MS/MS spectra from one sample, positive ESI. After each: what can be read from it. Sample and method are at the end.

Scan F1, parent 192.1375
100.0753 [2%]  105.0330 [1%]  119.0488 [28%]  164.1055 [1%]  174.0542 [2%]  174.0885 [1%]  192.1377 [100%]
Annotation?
Ion formula C12H18NO+; adduct and structure open. Confidence 1.00. RT 3.7 min.
Peak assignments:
192.1377 C12H18NO+ (precursor)
119.0488 C8H7O+ (C4H11N lost)
100.0753 C5H10NO+ (C7H8 lost)

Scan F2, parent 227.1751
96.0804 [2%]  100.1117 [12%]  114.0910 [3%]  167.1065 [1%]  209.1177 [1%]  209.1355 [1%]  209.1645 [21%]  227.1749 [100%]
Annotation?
Ion C12H23N2O2+, likely [M+H]+ of C12H22N2O2; structure open. Confidence 0.93. RT 3.7 min.
Structure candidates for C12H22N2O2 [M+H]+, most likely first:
1,8-diazacyclotetradeca-7,14-diene-7,14-diol, OC1=NCCCCCC(O)=NCCCCC1: 0.41
1,8-diazacyclotetradecane-2,7-dione, O=C1CCCCC(=O)NCCCCCCN1: 0.11
6-(3,4,5,6-tetrahydro-2H-azepin-7-ylamino)hexanoic acid, O=C(O)CCCCCNC1=NCCCCC1: 0.06
not listed: 0.42
Peak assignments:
227.1749 C12H23N2O2+ (precursor)
209.1645 C12H21N2O+ (H2O lost)
167.1065 C10H15O2+ (C2H8N2 lost)
114.0910 C6H12NO+
100.1117 C6H14N+
96.0804 C6H10N+

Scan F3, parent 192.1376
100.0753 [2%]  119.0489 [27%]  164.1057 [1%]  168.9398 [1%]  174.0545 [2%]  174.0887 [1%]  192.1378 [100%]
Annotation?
Ion formula C12H18NO+; adduct and structure open. Likely class: Benzene and substituted derivatives. Confidence 1.00. RT 3.7 min.
Peak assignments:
192.1378 C12H18NO+ (precursor)
119.0489 C8H7O+ (C4H11N lost)
100.0753 C5H10NO+ (C7H8 lost)

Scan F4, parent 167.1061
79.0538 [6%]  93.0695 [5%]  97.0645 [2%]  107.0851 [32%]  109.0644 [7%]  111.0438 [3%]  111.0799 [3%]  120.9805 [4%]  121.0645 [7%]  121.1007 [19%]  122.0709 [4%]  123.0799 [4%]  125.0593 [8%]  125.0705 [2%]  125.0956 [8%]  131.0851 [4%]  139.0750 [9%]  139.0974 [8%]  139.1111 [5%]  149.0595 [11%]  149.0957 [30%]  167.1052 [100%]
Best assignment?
Ion formula C10H15O2+; adduct and structure open. Confidence 1.00. RT 3.7 min.
Peak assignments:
167.1052 C10H15O2+ (precursor)
149.0957 C10H13O+ (H2O lost)
139.1111 C9H15O+ (CO lost)
139.0750 C8H11O2+ (C2H4 lost)
131.0851 C10H11+ (2 H2O lost)
125.0956 C8H13O+ (C2H2O lost)
125.0593 C7H9O2+ (C3H6 lost)
123.0799 C8H11O+ (C2H4O lost)
121.1007 C9H13+ (CH2O2 lost)
121.0645 C8H9O+ (C2H6O lost)
111.0799 C7H11O+ (C3H4O lost)
111.0438 C6H7O2+ (C4H8 lost)
109.0644 C7H9O+ (C3H6O lost)
107.0851 C8H11+ (C2H4O2 lost)
97.0645 C6H9O+ (C4H6O lost)
93.0695 C7H9+ (C3H6O2 lost)
79.0538 C6H7+ (C4H8O2 lost)

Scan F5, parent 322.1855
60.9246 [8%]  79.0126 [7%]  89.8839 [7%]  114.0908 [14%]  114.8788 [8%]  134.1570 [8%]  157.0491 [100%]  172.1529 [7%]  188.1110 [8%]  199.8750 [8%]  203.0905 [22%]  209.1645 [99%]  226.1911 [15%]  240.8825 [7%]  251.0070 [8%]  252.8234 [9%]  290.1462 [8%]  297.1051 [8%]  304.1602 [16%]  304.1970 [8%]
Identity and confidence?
Unassigned. RT 3.8 min.

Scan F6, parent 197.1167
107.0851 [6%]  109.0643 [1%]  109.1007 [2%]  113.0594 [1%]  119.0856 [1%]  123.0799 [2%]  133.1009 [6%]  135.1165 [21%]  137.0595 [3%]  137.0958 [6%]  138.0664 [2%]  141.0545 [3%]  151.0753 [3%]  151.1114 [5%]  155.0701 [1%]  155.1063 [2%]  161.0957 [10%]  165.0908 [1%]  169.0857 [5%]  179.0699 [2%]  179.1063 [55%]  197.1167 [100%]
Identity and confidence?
C11H16O3, [M+H]+: Loliolide or an isomer (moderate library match). C1=C2C(C)(C)CC(O)CC2(C)OC1=O. RT 3.9 min.
Peak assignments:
197.1167 C11H17O3+ (precursor)
179.1063 C11H15O2+ (H2O lost)
161.0957 C11H13O+ (2 H2O lost)
151.1114 C10H15O+ (CH2O2 lost)
151.0753 C9H11O2+ (C2H6O lost)
137.0958 C9H13O+ (C2H4O2 lost)
137.0595 C8H9O2+ (C3H8O lost)
135.1165 C10H15+ (CH2O3 lost)
133.1009 C10H13+ (CH2O2 + H2O lost)
123.0799 C8H11O+ (C3H6O2 lost)
119.0856 C9H11+ (C2H6O3 lost)
113.0594 C6H9O2+ (C5H8O lost)
109.1007 C8H13+ (C3H4O3 lost)
109.0643 C7H9O+ (C4H8O2 lost)
107.0851 C8H11+ (C3H6O3 lost)

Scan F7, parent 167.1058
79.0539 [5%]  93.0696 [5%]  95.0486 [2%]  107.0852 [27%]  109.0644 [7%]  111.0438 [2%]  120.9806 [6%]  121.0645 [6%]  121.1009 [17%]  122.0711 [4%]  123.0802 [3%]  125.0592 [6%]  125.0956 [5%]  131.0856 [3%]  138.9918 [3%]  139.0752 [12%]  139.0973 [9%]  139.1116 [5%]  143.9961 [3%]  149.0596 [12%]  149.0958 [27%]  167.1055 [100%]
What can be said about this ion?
Ion formula C10H15O2+; adduct and structure open. Confidence 1.00. RT 3.9 min.
Peak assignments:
167.1055 C10H15O2+ (precursor)
149.0958 C10H13O+ (H2O lost)
139.1116 C9H15O+ (CO lost)
139.0752 C8H11O2+ (C2H4 lost)
131.0856 C10H11+ (2 H2O lost)
125.0956 C8H13O+ (C2H2O lost)
125.0592 C7H9O2+ (C3H6 lost)
123.0802 C8H11O+ (C2H4O lost)
121.1009 C9H13+ (CH2O2 lost)
121.0645 C8H9O+ (C2H6O lost)
111.0438 C6H7O2+ (C4H8 lost)
109.0644 C7H9O+ (C3H6O lost)
107.0852 C8H11+ (C2H4O2 lost)
95.0486 C6H7O+ (C4H8O lost)
93.0696 C7H9+ (C3H6O2 lost)
79.0539 C6H7+ (C4H8O2 lost)

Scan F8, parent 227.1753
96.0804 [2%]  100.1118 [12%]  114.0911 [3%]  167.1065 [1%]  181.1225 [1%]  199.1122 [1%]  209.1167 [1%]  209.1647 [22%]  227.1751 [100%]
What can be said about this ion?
Ion formula C12H23N2O2+; adduct and structure open. Confidence 0.99. RT 3.9 min.
Peak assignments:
227.1751 C12H23N2O2+ (precursor)
209.1647 C12H21N2O+ (H2O lost)
167.1065 C10H15O2+ (C2H8N2 lost)
114.0911 C6H12NO+
100.1118 C6H14N+
96.0804 C6H10N+

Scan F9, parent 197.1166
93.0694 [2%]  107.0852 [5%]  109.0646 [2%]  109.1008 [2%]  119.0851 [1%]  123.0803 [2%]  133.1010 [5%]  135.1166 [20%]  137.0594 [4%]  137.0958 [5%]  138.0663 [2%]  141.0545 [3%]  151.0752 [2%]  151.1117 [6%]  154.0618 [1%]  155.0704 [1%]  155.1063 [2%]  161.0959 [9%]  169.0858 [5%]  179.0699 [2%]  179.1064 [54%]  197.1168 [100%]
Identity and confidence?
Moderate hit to Loliolide, CC1(C)CC(O)CC2(C)OC(=O)C=C12; C11H16O3 as [M+H]+. The formula is firmer than the structure. RT 4.0 min.
Peak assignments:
197.1168 C11H17O3+ (precursor)
179.1064 C11H15O2+ (H2O lost)
161.0959 C11H13O+ (2 H2O lost)
151.1117 C10H15O+ (CH2O2 lost)
151.0752 C9H11O2+ (C2H6O lost)
137.0958 C9H13O+ (C2H4O2 lost)
137.0594 C8H9O2+ (C3H8O lost)
135.1166 C10H15+ (CH2O3 lost)
133.1010 C10H13+ (CH2O2 + H2O lost)
123.0803 C8H11O+ (C3H6O2 lost)
119.0851 C9H11+ (C2H6O3 lost)
109.1008 C8H13+ (C3H4O3 lost)
109.0646 C7H9O+ (C4H8O2 lost)
107.0852 C8H11+ (C3H6O3 lost)
93.0694 C7H9+

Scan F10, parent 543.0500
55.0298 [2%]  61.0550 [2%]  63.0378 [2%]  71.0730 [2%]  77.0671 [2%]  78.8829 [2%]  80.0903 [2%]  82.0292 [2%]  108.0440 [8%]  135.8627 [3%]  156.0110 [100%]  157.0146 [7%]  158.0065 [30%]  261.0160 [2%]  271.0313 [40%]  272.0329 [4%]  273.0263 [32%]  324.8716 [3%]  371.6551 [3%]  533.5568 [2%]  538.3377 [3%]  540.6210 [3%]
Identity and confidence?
No annotation. RT 4.0 min.

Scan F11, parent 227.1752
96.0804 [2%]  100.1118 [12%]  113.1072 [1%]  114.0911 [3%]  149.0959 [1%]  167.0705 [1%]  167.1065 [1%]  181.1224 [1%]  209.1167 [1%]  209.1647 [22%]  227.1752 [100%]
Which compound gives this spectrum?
Ion formula C12H23N2O2+; adduct and structure open. Confidence 0.99. RT 4.0 min.
Peak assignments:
227.1752 C12H23N2O2+ (precursor)
209.1647 C12H21N2O+ (H2O lost)
167.1065 C10H15O2+ (C2H8N2 lost)
114.0911 C6H12NO+
100.1118 C6H14N+
96.0804 C6H10N+

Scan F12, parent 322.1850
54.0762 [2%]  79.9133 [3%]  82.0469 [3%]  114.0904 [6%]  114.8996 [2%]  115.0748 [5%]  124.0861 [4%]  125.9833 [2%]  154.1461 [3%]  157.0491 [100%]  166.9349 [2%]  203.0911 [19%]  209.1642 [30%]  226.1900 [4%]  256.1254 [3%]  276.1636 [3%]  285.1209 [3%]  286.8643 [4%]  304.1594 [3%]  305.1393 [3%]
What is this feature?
No confident match or formula. RT 4.0 min.

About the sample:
Mass spectrometer: LTQ Orbitrap Elite
This injection: run type: pooled QC
Title: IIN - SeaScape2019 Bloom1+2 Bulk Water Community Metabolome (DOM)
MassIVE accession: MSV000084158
